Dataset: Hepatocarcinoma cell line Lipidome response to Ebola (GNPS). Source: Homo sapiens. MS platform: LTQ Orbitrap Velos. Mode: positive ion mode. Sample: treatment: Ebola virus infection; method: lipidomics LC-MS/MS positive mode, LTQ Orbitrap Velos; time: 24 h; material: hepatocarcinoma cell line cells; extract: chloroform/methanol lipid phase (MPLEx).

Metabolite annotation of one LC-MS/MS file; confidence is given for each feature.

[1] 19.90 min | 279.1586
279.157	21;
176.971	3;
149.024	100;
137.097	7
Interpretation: Ion C16H23O4+, likely [M+H]+ of C16H22O4; structure open. Likely class: Benzene and substituted derivatives. Estimated probability 0.97.
Assigned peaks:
m/z 137.097 C9H13O+
m/z 149.024 C8H5O3+
m/z 279.157 C16H23O4+ precursor
Candidates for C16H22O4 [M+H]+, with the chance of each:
Dibutyl phthalate, CCCCOC(=O)c1ccccc1C(=O)OCCCC 30%
Diisobutyl phthalate, CC(C)COC(=O)c1ccccc1C(=O)OCC(C)C 7%
Octyl hydrogen phthalate, CCCCCCCCOC(=O)c1ccccc1C(=O)O 5%
not listed 58%

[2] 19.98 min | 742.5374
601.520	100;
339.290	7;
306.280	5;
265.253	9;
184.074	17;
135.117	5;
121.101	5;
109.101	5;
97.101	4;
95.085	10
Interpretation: Composition C41H77NO8P+; not identified further. Likely class: Glycerophospholipids. Estimated probability 1.00.
Assigned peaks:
m/z 95.085 C7H11+
m/z 109.101 C8H13+
m/z 121.101 C9H13+
m/z 135.117 C10H15+
m/z 184.074 C5H15NO4P+
m/z 265.253 C18H33O+
m/z 306.280 C20H36NO+
m/z 339.290 C21H39O3+
m/z 601.520 C39H69O4+

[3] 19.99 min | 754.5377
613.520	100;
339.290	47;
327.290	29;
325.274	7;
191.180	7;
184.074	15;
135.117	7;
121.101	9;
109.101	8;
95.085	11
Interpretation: Composition C42H77NO8P+; not identified further. Likely class: Glycerophospholipids. Estimated probability 1.00.
Assigned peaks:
m/z 95.085 C7H11+
m/z 109.101 C8H13+
m/z 121.101 C9H13+
m/z 135.117 C10H15+
m/z 184.074 C5H15NO4P+
m/z 191.180 C14H23+
m/z 325.274 C20H37O3+
m/z 327.290 C20H39O3+
m/z 339.290 C21H39O3+
m/z 613.520 C40H69O4+

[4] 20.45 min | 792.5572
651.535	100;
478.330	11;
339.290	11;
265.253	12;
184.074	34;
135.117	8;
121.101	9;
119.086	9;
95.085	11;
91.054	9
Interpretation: Composition C45H79NO8P+; not identified further. Likely class: Glycerophospholipids. Estimated probability 1.00.
Assigned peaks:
m/z 91.054 C7H7+
m/z 95.085 C7H11+
m/z 119.086 C9H11+
m/z 121.101 C9H13+
m/z 135.117 C10H15+
m/z 184.074 C5H15NO4P+
m/z 265.253 C18H33O+
m/z 339.290 C21H39O3+
m/z 478.330 C24H49NO6P+
m/z 651.535 C43H71O4+

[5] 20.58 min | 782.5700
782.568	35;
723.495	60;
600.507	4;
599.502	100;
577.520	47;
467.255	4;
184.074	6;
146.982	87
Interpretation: [M+Na]+ of PC 34:1, C42H82NO8P. Estimated probability 0.97.
Assigned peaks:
m/z 146.982 C2H5NaO4P+
m/z 467.255 C23H41NaO6P+
m/z 577.520 C37H69O4+
m/z 723.495 C39H73NaO8P+ loss of C3H9N
m/z 782.568 C42H82NNaO8P+ precursor

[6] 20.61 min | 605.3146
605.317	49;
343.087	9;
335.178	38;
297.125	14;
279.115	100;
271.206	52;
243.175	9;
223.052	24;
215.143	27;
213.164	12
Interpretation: Neutral formula C33H50O6P2 ([M+H]+); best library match Bis (2,4-di-tert-butylphenyl) pentaerythritol diphosphite, SMILES c1(C(C)(C)C)cc(C(C)(C)C)ccc1OP1OCC2(COP(Oc3ccc(C(C)(C)C)cc3C(C)(C)C)OC2)CO1. Stereochemistry is not determined.
Assigned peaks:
m/z 213.164 C16H21+
m/z 215.143 C15H19O+
m/z 223.052 C11H12O3P+
m/z 243.175 C17H23O+
m/z 271.206 C19H27O+
m/z 279.115 C15H20O3P+
m/z 335.178 C19H28O3P+
m/z 605.317 C33H51O6P2+ precursor

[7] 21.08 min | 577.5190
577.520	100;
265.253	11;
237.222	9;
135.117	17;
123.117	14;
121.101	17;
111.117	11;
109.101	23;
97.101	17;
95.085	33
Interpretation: Composition C37H69O4+; not identified further. Likely class: Glycerolipids. Estimated probability 1.00.
Assigned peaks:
m/z 95.085 C7H11+
m/z 97.101 C7H13+
m/z 109.101 C8H13+
m/z 111.117 C8H15+
m/z 121.101 C9H13+
m/z 123.117 C9H15+
m/z 135.117 C10H15+
m/z 237.222 C16H29O+
m/z 265.253 C18H33O+
m/z 577.520 C37H69O4+ precursor

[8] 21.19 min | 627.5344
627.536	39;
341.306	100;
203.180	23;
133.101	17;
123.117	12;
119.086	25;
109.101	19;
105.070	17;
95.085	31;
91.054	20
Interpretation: Composition C41H71O4+; not identified further. Likely class: Glycerolipids. Estimated probability 0.96.
Assigned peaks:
m/z 91.054 C7H7+
m/z 95.085 C7H11+
m/z 105.070 C8H9+
m/z 109.101 C8H13+
m/z 119.086 C9H11+
m/z 123.117 C9H15+
m/z 133.101 C10H13+
m/z 203.180 C15H23+
m/z 341.306 C21H41O3+
m/z 627.536 C41H71O4+ precursor

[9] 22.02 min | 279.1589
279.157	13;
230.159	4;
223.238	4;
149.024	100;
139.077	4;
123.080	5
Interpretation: Ion C16H23O4+, likely [M+H]+ of C16H22O4; structure open. Likely class: Benzene and substituted derivatives. Estimated probability 0.96.
Assigned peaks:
m/z 123.080 C8H11O+
m/z 149.024 C8H5O3+
m/z 279.157 C16H23O4+ precursor
Candidates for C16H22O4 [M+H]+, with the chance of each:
Dibutyl phthalate, CCCCOC(=O)c1ccccc1C(=O)OCCCC 46%
Diisobutyl phthalate, CC(C)COC(=O)c1ccccc1C(=O)OCC(C)C 7%
Octyl hydrogen phthalate, CCCCCCCCOC(=O)c1ccccc1C(=O)O 5%
not listed 42%

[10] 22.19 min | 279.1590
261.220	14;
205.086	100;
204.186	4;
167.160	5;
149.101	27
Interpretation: Composition C16H23O4+; not identified further. Estimated probability 0.93.
Assigned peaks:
m/z 205.086 C12H13O3+ loss of C4H10O

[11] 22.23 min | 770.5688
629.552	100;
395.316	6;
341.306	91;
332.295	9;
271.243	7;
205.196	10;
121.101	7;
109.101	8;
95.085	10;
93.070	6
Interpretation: Lipid: PE 38:3 (C43H80NO8P, [M+H]+).
Assigned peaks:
m/z 93.070 C7H9+
m/z 95.085 C7H11+
m/z 109.101 C8H13+
m/z 121.101 C9H13+
m/z 205.196 C15H25+
m/z 271.243 C20H31+
m/z 332.295 C22H38NO+
m/z 341.306 C21H41O3+
m/z 395.316 C24H43O4+
m/z 629.552 C41H73O4+

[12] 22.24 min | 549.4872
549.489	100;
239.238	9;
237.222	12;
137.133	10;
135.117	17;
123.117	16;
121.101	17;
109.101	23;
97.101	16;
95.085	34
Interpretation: Ion C35H65O4+, likely [M+H-H2O]+ of C35H66O5; structure open. Likely class: Glycerolipids. Estimated probability 0.92.
Assigned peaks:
m/z 95.085 C7H11+
m/z 97.101 C7H13+
m/z 109.101 C8H13+
m/z 121.101 C9H13+
m/z 123.117 C9H15+
m/z 135.117 C10H15+
m/z 137.133 C10H17+
m/z 237.222 C16H29O+
m/z 239.238 C16H31O+
m/z 549.489 C35H65O4+ precursor

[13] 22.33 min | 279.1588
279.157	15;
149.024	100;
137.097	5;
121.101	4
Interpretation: Ion C16H23O4+, likely [M+H]+ of C16H22O4; structure open. Likely class: Benzene and substituted derivatives. Estimated probability 0.96.
Assigned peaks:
m/z 137.097 C9H13O+
m/z 149.024 C8H5O3+
m/z 279.157 C16H23O4+ precursor
Candidates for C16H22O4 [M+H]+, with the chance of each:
Dibutyl phthalate, CCCCOC(=O)c1ccccc1C(=O)OCCCC 33%
Diisobutyl phthalate, CC(C)COC(=O)c1ccccc1C(=O)OCC(C)C 8%
Octyl hydrogen phthalate, CCCCCCCCOC(=O)c1ccccc1C(=O)O 5%
not listed 54%

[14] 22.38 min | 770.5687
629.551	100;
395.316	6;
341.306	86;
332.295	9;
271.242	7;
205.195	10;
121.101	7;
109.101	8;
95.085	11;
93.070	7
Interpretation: PE 38:3, C43H80NO8P, [M+H]+; phosphatidylethanolamine by its class-specific fragments. Sum composition; the individual chains are not resolved.
Assigned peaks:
m/z 93.070 C7H9+
m/z 95.085 C7H11+
m/z 109.101 C8H13+
m/z 121.101 C9H13+
m/z 205.195 C15H25+
m/z 271.242 C20H31+
m/z 332.295 C22H38NO+
m/z 341.306 C21H41O3+
m/z 395.316 C24H43O4+
m/z 629.551 C41H73O4+

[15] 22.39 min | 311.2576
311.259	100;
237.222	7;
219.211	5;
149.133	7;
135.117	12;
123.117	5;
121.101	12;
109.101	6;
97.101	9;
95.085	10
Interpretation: Composition C19H35O3+; not identified further. Estimated probability 1.00.
Assigned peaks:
m/z 95.085 C7H11+
m/z 97.101 C7H13+
m/z 109.101 C8H13+
m/z 121.101 C9H13+
m/z 123.117 C9H15+
m/z 135.117 C10H15+
m/z 149.133 C11H17+
m/z 219.211 C16H27+ loss of C3H8O3
m/z 237.222 C16H29O+ loss of C3H6O2
m/z 311.259 C19H35O3+ precursor

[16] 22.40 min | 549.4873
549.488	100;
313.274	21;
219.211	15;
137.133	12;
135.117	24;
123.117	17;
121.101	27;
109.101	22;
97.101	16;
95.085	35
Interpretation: Composition C35H65O4+; not identified further. Likely class: Glycerolipids. Estimated probability 0.99.
Assigned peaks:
m/z 95.085 C7H11+
m/z 97.101 C7H13+
m/z 109.101 C8H13+
m/z 121.101 C9H13+
m/z 123.117 C9H15+
m/z 135.117 C10H15+
m/z 137.133 C10H17+
m/z 219.211 C16H27+
m/z 313.274 C19H37O3+
m/z 549.488 C35H65O4+ precursor

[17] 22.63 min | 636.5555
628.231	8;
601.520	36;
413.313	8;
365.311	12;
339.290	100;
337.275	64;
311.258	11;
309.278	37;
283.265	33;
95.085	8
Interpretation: Level 3: DG 18:1_18:2 | C39H70O5 | [M+NH4]+. Double-bond positions are not determined.
Assigned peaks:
m/z 95.085 C7H11+
m/z 283.265 C18H35O2+
m/z 309.278 C20H37O2+
m/z 311.258 C19H35O3+
m/z 337.275 C21H37O3+
m/z 339.290 C21H39O3+
m/z 601.520 C39H69O4+ loss of H2O + NH3

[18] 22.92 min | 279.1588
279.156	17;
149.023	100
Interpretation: Ion C16H23O4+, likely [M+H]+ of C16H22O4; structure open. Likely class: Benzene and substituted derivatives. Estimated probability 0.92.
Assigned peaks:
m/z 149.023 C8H5O3+
m/z 279.156 C16H23O4+ precursor
Candidates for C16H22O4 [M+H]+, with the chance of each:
Diisobutyl phthalate, CC(C)COC(=O)c1ccccc1C(=O)OCC(C)C 33%
Dibutyl phthalate, CCCCOC(=O)c1ccccc1C(=O)OCCCC 10%
MEHP, CCCCC(CC)COC(=O)c1ccccc1C(=O)O 6%
Octyl hydrogen phthalate, CCCCCCCCOC(=O)c1ccccc1C(=O)O 4%
2-Methyl butyl propyl phthalate, CCCOC(=O)c1ccccc1C(=O)OCC(C)CC 4%
not listed 43%

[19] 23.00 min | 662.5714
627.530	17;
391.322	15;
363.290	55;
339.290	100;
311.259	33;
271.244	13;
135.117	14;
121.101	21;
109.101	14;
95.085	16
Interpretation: Best ion formula, uncertain: C41H76NO5+.
Assigned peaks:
m/z 95.085 C7H11+
m/z 109.101 C8H13+
m/z 121.101 C9H13+
m/z 135.117 C10H15+
m/z 311.259 C19H35O3+
m/z 339.290 C21H39O3+
m/z 363.290 C23H39O3+
m/z 391.322 C25H43O3+

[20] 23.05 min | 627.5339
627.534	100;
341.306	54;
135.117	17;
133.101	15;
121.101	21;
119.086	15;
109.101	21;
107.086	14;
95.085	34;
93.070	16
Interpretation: Ion C41H71O4+, likely [M+H-H2O]+ of C41H72O5; structure open. Likely class: Glycerolipids. Estimated probability 0.93.
Assigned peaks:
m/z 93.070 C7H9+
m/z 95.085 C7H11+
m/z 107.086 C8H11+
m/z 109.101 C8H13+
m/z 119.086 C9H11+
m/z 121.101 C9H13+
m/z 133.101 C10H13+
m/z 135.117 C10H15+
m/z 341.306 C21H41O3+
m/z 627.534 C41H71O4+ precursor

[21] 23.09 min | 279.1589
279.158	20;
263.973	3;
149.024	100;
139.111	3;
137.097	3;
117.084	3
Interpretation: Ion C16H23O4+, likely [M+H]+ of C16H22O4; structure open. Likely class: Benzene and substituted derivatives. Estimated probability 0.97.
Assigned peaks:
m/z 149.024 C8H5O3+
m/z 279.158 C16H23O4+ precursor
Candidates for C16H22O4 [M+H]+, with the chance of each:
Dibutyl phthalate, CCCCOC(=O)c1ccccc1C(=O)OCCCC 46%
Diisobutyl phthalate, CC(C)COC(=O)c1ccccc1C(=O)OCC(C)C 7%
MEHP, CCCCC(CC)COC(=O)c1ccccc1C(=O)O 5%
Octyl hydrogen phthalate, CCCCCCCCOC(=O)c1ccccc1C(=O)O 4%
not listed 38%

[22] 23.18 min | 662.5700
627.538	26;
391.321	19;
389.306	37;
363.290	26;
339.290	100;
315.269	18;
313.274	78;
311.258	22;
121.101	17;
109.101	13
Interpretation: Level 3: DG 38:4 | C41H72O5 | [M+NH4]+. Only the total of carbons and double bonds is known.
Assigned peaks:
m/z 109.101 C8H13+
m/z 121.101 C9H13+
m/z 311.258 C19H35O3+
m/z 313.274 C19H37O3+
m/z 315.269 C22H35O+
m/z 339.290 C21H39O3+
m/z 363.290 C23H39O3+
m/z 389.306 C25H41O3+
m/z 391.321 C25H43O3+

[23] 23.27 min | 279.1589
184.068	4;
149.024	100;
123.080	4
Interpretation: Ion C16H23O4+, likely [M+H]+ of C16H22O4; structure open. Likely class: Benzene and substituted derivatives. Estimated probability 0.96.
Assigned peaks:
m/z 123.080 C8H11O+
m/z 149.024 C8H5O3+
Candidates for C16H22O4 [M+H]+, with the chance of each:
Dibutyl phthalate, CCCCOC(=O)c1ccccc1C(=O)OCCCC 46%
Diisobutyl phthalate, CC(C)COC(=O)c1ccccc1C(=O)OCC(C)C 6%
MEHP, CCCCC(CC)COC(=O)c1ccccc1C(=O)O 4%
Octyl hydrogen phthalate, CCCCCCCCOC(=O)c1ccccc1C(=O)O 4%
not listed 40%

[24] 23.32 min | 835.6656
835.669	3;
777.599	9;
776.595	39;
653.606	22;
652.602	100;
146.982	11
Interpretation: [M+Na]+ of SM 42:2;O2, C47H93N2O6P. Estimated probability 0.92.
Assigned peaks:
m/z 146.982 C2H5NaO4P+
m/z 776.595 C44H84NNaO6P+ loss of C3H9N
m/z 835.669 C47H93N2NaO6P+ precursor

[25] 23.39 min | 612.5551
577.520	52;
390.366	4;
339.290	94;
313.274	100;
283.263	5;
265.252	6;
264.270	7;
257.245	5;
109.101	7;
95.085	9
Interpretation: DG 16:0_18:1, C37H70O5, [M+NH4]+; diacylglycerol by its class-specific fragments. Double-bond positions are not determined.
Assigned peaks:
m/z 95.085 C7H11+
m/z 109.101 C8H13+
m/z 283.263 C18H35O2+
m/z 313.274 C19H37O3+
m/z 339.290 C21H39O3+
m/z 577.520 C37H69O4+ loss of H2O + NH3

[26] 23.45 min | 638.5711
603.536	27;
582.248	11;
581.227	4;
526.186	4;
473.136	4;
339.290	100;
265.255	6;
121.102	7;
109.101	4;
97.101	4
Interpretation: Level 3: DG 18:1_18:1 | C39H72O5 | [M+NH4]+. Chain lengths come from the fragments; sn-positions and double-bond positions are open.
Assigned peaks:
m/z 97.101 C7H13+
m/z 109.101 C8H13+
m/z 121.102 C9H13+
m/z 339.290 C21H39O3+
m/z 603.536 C39H71O4+ loss of H2O + NH3

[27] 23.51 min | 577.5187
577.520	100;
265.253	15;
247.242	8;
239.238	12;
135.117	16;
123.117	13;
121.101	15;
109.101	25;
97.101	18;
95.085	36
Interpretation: Composition C37H69O4+; not identified further. Likely class: Glycerolipids. Estimated probability 1.00.
Assigned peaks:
m/z 95.085 C7H11+
m/z 97.101 C7H13+
m/z 109.101 C8H13+
m/z 121.101 C9H13+
m/z 123.117 C9H15+
m/z 135.117 C10H15+
m/z 239.238 C16H31O+
m/z 247.242 C18H31+
m/z 265.253 C18H33O+
m/z 577.520 C37H69O4+ precursor

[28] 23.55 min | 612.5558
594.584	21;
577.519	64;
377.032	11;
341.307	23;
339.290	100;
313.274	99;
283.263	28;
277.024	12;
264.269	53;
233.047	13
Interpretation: Composition C37H74NO5+; not identified further. Likely class: Glycerolipids. Estimated probability 1.00.
Assigned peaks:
m/z 264.269 C18H34N+
m/z 283.263 C18H35O2+
m/z 313.274 C19H37O3+
m/z 339.290 C21H39O3+
m/z 577.519 C37H69O4+ loss of H2O + NH3

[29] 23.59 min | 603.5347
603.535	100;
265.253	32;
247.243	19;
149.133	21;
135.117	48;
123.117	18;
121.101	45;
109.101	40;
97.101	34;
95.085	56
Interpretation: Composition C39H71O4+; not identified further. Likely class: Glycerolipids. Estimated probability 1.00.
Assigned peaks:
m/z 95.085 C7H11+
m/z 97.101 C7H13+
m/z 109.101 C8H13+
m/z 121.101 C9H13+
m/z 123.117 C9H15+
m/z 135.117 C10H15+
m/z 149.133 C11H17+
m/z 247.243 C18H31+
m/z 265.253 C18H33O+
m/z 603.535 C39H71O4+ precursor

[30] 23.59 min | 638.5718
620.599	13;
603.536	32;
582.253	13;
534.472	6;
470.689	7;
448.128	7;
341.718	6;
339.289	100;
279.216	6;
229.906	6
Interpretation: Fragments are those of a diacylglycerol. Mass fits DG 18:1_18:1, C39H72O5, as [M+NH4]+. Double-bond positions are not determined.
Assigned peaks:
m/z 279.216 C14H31O5+
m/z 339.289 C21H39O3+
m/z 603.536 C39H71O4+ loss of H2O + NH3

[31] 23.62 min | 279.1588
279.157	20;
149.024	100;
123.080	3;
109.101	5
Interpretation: Ion C16H23O4+, likely [M+H]+ of C16H22O4; structure open. Likely class: Benzene and substituted derivatives. Estimated probability 0.96.
Assigned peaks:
m/z 109.101 C8H13+
m/z 149.024 C8H5O3+
m/z 279.157 C16H23O4+ precursor
Candidates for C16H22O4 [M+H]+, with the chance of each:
Dibutyl phthalate, CCCCOC(=O)c1ccccc1C(=O)OCCCC 33%
Diisobutyl phthalate, CC(C)COC(=O)c1ccccc1C(=O)OCC(C)C 7%
Octyl hydrogen phthalate, CCCCCCCCOC(=O)c1ccccc1C(=O)O 5%
not listed 55%

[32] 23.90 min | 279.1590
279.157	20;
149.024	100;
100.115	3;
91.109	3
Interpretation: Ion C16H23O4+, likely [M+H]+ of C16H22O4; structure open. Likely class: Benzene and substituted derivatives. Estimated probability 0.95.
Assigned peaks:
m/z 149.024 C8H5O3+
m/z 279.157 C16H23O4+ precursor
Candidates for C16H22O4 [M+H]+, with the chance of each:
Dibutyl phthalate, CCCCOC(=O)c1ccccc1C(=O)OCCCC 29%
Diisobutyl phthalate, CC(C)COC(=O)c1ccccc1C(=O)OCC(C)C 8%
Octyl hydrogen phthalate, CCCCCCCCOC(=O)c1ccccc1C(=O)O 7%
not listed 56%

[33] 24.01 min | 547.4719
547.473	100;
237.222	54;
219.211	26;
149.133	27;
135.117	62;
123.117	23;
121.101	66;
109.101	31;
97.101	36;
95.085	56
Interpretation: Composition C35H63O4+; not identified further. Likely class: Glycerolipids. Estimated probability 0.97.
Assigned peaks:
m/z 95.085 C7H11+
m/z 97.101 C7H13+
m/z 109.101 C8H13+
m/z 121.101 C9H13+
m/z 123.117 C9H15+
m/z 135.117 C10H15+
m/z 149.133 C11H17+
m/z 219.211 C16H27+
m/z 237.222 C16H29O+
m/z 547.473 C35H63O4+ precursor

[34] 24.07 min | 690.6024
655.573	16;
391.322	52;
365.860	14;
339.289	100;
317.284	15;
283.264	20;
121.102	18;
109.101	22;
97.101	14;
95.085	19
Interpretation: Ion C43H80NO5+, likely [M+NH4]+ of C43H76O5; structure open. Likely class: Glycerolipids. Estimated probability 0.99.
Assigned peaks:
m/z 95.085 C7H11+
m/z 97.101 C7H13+
m/z 109.101 C8H13+
m/z 121.102 C9H13+
m/z 283.264 C18H35O2+
m/z 317.284 C22H37O+
m/z 339.289 C21H39O3+
m/z 391.322 C25H43O3+

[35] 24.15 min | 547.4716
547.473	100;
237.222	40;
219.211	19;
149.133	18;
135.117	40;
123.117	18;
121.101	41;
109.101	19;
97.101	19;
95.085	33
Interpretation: Ion C35H63O4+, likely [M+H-H2O]+ of C35H64O5; structure open. Likely class: Glycerolipids. Estimated probability 0.92.
Assigned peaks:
m/z 95.085 C7H11+
m/z 97.101 C7H13+
m/z 109.101 C8H13+
m/z 121.101 C9H13+
m/z 123.117 C9H15+
m/z 135.117 C10H15+
m/z 149.133 C11H17+
m/z 219.211 C16H27+
m/z 237.222 C16H29O+
m/z 547.473 C35H63O4+ precursor

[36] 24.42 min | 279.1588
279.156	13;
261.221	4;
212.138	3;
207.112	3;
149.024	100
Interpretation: Ion C16H23O4+, likely [M+H]+ of C16H22O4; structure open. Likely class: Benzene and substituted derivatives. Estimated probability 0.95.
Assigned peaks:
m/z 149.024 C8H5O3+
m/z 279.156 C16H23O4+ precursor
Candidates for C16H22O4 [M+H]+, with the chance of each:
Diisobutyl phthalate, CC(C)COC(=O)c1ccccc1C(=O)OCC(C)C 29%
Dibutyl phthalate, CCCCOC(=O)c1ccccc1C(=O)OCCCC 8%
Octyl hydrogen phthalate, CCCCCCCCOC(=O)c1ccccc1C(=O)O 7%
not listed 56%

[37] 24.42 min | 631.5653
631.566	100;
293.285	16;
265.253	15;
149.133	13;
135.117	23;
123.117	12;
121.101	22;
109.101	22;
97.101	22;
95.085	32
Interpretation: Best ion formula, uncertain: C41H75O4+.
Assigned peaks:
m/z 95.085 C7H11+
m/z 97.101 C7H13+
m/z 109.101 C8H13+
m/z 121.101 C9H13+
m/z 123.117 C9H15+
m/z 135.117 C10H15+
m/z 149.133 C11H17+
m/z 265.253 C18H33O+
m/z 293.285 C20H37O+
m/z 631.566 C41H75O4+ precursor

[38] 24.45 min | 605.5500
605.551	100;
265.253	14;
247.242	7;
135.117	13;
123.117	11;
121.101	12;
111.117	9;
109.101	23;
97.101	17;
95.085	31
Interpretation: Composition C39H73O4+; not identified further. Likely class: Glycerolipids. Estimated probability 1.00.
Assigned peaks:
m/z 95.085 C7H11+
m/z 97.101 C7H13+
m/z 109.101 C8H13+
m/z 111.117 C8H15+
m/z 121.101 C9H13+
m/z 123.117 C9H15+
m/z 135.117 C10H15+
m/z 247.242 C18H31+
m/z 265.253 C18H33O+
m/z 605.551 C39H73O4+ precursor
